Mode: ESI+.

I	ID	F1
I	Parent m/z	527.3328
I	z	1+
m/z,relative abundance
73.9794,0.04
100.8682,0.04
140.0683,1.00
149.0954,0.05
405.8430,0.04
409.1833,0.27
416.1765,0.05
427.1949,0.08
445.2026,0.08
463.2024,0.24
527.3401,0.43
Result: No confident match or formula. Retention time: 328 s.

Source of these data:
Sample origin: Rattus norvegicus
MS platform: maXis
Study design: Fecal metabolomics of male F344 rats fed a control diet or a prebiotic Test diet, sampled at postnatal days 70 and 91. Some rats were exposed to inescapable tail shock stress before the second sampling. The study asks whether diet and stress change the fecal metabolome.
Material: feces
Method: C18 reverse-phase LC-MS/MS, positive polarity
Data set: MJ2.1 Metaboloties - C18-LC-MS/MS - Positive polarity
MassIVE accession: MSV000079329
